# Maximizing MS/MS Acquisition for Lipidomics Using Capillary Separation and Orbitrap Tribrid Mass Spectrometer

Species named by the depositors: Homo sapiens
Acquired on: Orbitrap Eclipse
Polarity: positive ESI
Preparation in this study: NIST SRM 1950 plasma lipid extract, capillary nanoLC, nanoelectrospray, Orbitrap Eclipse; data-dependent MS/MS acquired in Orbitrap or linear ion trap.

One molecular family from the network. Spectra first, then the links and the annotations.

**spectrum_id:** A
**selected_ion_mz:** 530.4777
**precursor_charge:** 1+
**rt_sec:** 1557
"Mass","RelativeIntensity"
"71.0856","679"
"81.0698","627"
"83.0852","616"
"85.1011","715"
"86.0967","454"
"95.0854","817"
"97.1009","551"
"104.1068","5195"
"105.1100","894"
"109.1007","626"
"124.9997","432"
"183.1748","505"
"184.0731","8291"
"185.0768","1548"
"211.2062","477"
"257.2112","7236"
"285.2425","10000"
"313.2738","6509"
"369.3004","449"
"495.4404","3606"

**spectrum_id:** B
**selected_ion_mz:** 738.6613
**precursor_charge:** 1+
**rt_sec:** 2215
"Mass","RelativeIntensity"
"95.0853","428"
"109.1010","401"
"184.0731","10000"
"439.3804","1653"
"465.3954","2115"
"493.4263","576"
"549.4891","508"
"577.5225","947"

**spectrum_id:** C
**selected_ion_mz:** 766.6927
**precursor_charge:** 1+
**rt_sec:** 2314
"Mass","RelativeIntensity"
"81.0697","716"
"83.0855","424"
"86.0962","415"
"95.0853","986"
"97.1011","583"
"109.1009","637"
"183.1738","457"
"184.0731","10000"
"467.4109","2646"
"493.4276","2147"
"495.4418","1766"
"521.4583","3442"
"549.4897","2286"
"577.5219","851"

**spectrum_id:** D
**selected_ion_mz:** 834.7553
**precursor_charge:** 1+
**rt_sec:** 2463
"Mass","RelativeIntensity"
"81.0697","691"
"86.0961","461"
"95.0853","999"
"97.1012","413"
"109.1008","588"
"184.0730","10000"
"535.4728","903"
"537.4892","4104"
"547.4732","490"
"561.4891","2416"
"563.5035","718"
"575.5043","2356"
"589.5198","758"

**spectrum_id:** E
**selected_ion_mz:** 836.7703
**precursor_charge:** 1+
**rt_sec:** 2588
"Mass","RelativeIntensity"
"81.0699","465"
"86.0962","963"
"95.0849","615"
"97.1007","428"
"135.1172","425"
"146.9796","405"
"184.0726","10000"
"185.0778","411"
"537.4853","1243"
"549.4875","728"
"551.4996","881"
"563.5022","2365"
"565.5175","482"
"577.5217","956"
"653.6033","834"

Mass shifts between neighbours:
B to C: +28.0314, +C2H4
B to E: +98.1090, +C7H14
A to C: +236.2150, +C16H28O
D to E: +2.0150, +H2

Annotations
B: Fragment formulas: 109.1010 C8H13+, 95.0853 C7H11+. Level 3: TG 42:1 | C45H84O6 | [M+NH4]+.
C: Main product ions: 95.0853 C7H11+, 81.0697 C6H9+. Lipid: TG 44:1 (C47H88O6, [M+NH4]+).
E: [M+NH4]+ of TG 49:1, C52H98O6 (rule-based lipid annotation).
A: Formula only (level 4): ion C31H64NO5+; adduct uncertain.
D: [M+NH4]+ of TG 49:2, C52H96O6 (rule-based lipid annotation).
